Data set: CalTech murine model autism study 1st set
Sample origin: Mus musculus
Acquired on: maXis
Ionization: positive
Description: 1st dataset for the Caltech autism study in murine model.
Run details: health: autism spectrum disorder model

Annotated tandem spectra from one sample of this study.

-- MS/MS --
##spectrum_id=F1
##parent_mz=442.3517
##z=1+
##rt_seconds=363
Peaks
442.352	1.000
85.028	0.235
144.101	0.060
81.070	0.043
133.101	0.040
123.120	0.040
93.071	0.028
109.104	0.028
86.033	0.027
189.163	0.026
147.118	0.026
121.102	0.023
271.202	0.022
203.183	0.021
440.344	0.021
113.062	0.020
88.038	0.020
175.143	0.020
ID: acylcarnitine; CAR 18:1;O; C25H47NO5; [M+H]+.
Peak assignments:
- 442.352 = C25H48NO5+ precursor
- 189.163 = C14H21+
- 144.101 = C7H14NO2+
- 133.101 = C10H13+
- 88.038 = C3H6NO2+
- 85.028 = C4H5O2+
- 81.070 = C6H9+

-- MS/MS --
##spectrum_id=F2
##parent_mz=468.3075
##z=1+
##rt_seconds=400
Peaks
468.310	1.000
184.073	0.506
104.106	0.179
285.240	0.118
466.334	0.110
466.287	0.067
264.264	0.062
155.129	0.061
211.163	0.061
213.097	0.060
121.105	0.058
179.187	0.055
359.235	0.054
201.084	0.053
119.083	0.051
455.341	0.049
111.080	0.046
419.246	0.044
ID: Lipid: LPC 14:0 (C22H46NO7P, [M+H]+).
Peak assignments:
- 468.310 = C22H47NO7P+ precursor
- 285.240 = C17H33O3+
- 184.073 = C5H15NO4P+
- 111.080 = C7H11O+
- 104.106 = C5H14NO+

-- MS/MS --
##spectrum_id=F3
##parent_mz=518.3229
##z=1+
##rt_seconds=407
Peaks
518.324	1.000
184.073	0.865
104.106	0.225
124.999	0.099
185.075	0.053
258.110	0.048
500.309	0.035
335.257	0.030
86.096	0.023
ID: [M+H]+ of LPC 18:3, C26H48NO7P (rule-based lipid annotation). The chain is known only by its carbons and double bonds.
Peak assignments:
- 518.324 = C26H49NO7P+ precursor
- 500.309 = C26H47NO6P+
- 184.073 = C5H15NO4P+
- 124.999 = C2H6O4P+
- 104.106 = C5H14NO+

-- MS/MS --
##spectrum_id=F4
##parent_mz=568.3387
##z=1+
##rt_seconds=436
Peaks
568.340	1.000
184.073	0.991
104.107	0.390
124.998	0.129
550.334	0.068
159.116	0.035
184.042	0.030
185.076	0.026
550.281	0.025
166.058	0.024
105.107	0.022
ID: Fragments are those of a lysophosphatidylcholine. Mass fits LPC 22:6, C30H50NO7P, as [M+H]+.
Peak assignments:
- 568.340 = C30H51NO7P+ precursor
- 184.073 = C5H15NO4P+
- 124.998 = C2H6O4P+
- 104.107 = C5H14NO+

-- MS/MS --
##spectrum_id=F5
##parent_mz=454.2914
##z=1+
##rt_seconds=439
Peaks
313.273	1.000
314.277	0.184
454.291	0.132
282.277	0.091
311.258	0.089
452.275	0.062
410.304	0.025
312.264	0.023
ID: Fragments are those of a lysophosphatidylethanolamine. Mass fits LPE 16:0, C21H44NO7P, as [M+H]+. The spectrum gives chain length, not branching or attachment site.
Peak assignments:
- 454.291 = C21H45NO7P+ precursor
- 313.273 = C19H37O3+
- 311.258 = C19H35O3+

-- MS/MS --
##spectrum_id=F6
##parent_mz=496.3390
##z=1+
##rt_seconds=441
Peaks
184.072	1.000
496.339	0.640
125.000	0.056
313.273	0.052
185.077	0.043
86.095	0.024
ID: Ion formula C24H51NO7P+; adduct and structure open. (p = 0.99).
Peak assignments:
- 496.339 = C24H51NO7P+ precursor
- 313.273 = C19H37O3+
- 184.072 = C5H15NO4P+
- 125.000 = C2H6O4P+

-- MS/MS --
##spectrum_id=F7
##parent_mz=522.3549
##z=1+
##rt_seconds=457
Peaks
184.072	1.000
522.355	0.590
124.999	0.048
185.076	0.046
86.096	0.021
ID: Ion formula C26H53NO7P+; adduct and structure open. Likely class: Glycerophospholipids. (p = 1.00).
Peak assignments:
- 522.355 = C26H53NO7P+ precursor
- 184.072 = C5H15NO4P+
- 124.999 = C2H6O4P+

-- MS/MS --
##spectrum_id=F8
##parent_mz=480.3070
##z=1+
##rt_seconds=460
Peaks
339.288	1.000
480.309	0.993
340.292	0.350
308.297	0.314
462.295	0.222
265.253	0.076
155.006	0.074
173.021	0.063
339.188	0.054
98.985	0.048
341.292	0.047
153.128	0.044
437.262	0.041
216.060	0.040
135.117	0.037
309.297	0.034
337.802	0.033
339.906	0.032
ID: Lipid: LPE 18:1 (C23H46NO7P, [M+H]+).
Peak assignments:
- 480.309 = C23H47NO7P+ precursor
- 462.295 = C23H45NO6P+
- 339.288 = C21H39O3+
- 173.021 = C3H10O6P+

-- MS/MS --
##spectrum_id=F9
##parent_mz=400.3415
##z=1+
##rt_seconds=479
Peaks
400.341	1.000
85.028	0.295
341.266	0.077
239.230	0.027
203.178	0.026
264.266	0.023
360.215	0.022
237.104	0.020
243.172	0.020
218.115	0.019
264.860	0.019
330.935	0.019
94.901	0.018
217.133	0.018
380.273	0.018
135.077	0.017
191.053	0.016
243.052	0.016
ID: acylcarnitine; CAR 16:0; C23H45NO4; [M+H]+.
Peak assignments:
- 400.341 = C23H46NO4+ precursor
- 341.266 = C20H37O4+
- 203.178 = C15H23+
- 85.028 = C4H5O2+

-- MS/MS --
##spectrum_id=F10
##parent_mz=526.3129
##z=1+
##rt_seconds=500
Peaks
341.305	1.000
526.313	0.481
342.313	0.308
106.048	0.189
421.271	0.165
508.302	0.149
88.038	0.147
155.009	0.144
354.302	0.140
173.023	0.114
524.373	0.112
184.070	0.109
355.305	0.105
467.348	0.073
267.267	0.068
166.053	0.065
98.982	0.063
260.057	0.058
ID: Lipid LPS 18:0 (C24H48NO9P, [M+H]+); chains and positions are not fixed. (p = 0.92).
Peak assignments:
- 526.313 = C24H49NO9P+ precursor
- 508.302 = C24H47NO8P+
- 421.271 = C21H42O6P+
- 341.305 = C21H41O3+
- 267.267 = C18H35O+
- 155.009 = C3H8O5P+
- 88.038 = C3H6NO2+

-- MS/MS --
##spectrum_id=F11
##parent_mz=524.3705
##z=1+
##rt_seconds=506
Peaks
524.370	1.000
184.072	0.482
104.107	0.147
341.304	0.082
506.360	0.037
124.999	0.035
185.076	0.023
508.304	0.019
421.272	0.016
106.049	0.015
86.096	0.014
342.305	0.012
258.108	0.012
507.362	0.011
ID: LPC 18:0, C26H54NO7P, [M+H]+; lysophosphatidylcholine by its class-specific fragments. Branching and the place of the chain on the backbone are not determined.
Peak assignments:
- 524.370 = C26H55NO7P+ precursor
- 506.360 = C26H53NO6P+
- 341.304 = C21H41O3+
- 184.072 = C5H15NO4P+
- 124.999 = C2H6O4P+
- 104.107 = C5H14NO+

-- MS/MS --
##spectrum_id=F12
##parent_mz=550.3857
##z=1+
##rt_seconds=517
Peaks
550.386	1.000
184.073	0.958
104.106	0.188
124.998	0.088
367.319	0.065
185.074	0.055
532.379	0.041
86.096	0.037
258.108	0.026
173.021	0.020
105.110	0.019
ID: [M+H]+ of LPC 20:1, C28H56NO7P (rule-based lipid annotation). The chain is known only by its carbons and double bonds.
Peak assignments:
- 550.386 = C28H57NO7P+ precursor
- 367.319 = C23H43O3+
- 184.073 = C5H15NO4P+
- 104.106 = C5H14NO+

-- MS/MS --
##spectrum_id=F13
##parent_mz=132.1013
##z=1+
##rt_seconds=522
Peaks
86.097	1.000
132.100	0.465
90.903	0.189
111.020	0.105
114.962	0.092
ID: Likely formula C6H13NO2 ([M+H]+, ion C6H14NO2+). (p = 0.97).
Peak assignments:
- 86.097 = C5H12N+
Ranked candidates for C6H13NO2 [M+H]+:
- Isoleucine, CCC(C)C(N)C(=O)O: 0.30
- Leucine, CC(C)CC(N)C(=O)O: 0.05
- none of these: 0.65

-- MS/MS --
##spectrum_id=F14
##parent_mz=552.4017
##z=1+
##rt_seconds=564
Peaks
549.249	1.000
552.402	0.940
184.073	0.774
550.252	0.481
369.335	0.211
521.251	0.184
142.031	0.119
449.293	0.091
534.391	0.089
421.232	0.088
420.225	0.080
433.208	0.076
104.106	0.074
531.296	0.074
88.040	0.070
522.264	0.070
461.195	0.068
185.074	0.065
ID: Fragments are those of a lysophosphatidylcholine. Mass fits LPC 20:0, C28H58NO7P, as [M+H]+.
Peak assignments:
- 552.402 = C28H59NO7P+ precursor
- 534.391 = C28H57NO6P+
- 369.335 = C23H45O3+
- 184.073 = C5H15NO4P+
- 104.106 = C5H14NO+

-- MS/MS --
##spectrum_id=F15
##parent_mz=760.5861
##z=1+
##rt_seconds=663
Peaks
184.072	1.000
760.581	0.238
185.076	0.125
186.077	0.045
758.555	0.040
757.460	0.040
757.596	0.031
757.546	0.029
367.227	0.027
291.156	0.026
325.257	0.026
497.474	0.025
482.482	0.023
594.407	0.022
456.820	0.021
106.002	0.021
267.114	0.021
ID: Level 3: PC 34:1 | C42H82NO8P | [M+H]+. Only the total of carbons and double bonds is known.
Peak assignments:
- 760.581 = C42H83NO8P+ precursor
- 184.072 = C5H15NO4P+

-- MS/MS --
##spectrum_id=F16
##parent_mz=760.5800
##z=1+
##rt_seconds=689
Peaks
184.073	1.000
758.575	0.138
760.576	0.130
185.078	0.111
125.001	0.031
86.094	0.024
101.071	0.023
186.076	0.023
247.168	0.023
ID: phosphatidylcholine; PC 34:1; C42H82NO8P; [M+H]+.
Peak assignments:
- 760.576 = C42H83NO8P+ precursor
- 184.073 = C5H15NO4P+

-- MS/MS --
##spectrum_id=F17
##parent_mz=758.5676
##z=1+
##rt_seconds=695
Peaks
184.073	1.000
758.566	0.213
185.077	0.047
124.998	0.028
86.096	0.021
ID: [M+H]+ of PC 34:2, C42H80NO8P (rule-based lipid annotation).
Peak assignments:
- 758.566 = C42H81NO8P+ precursor
- 184.073 = C5H15NO4P+
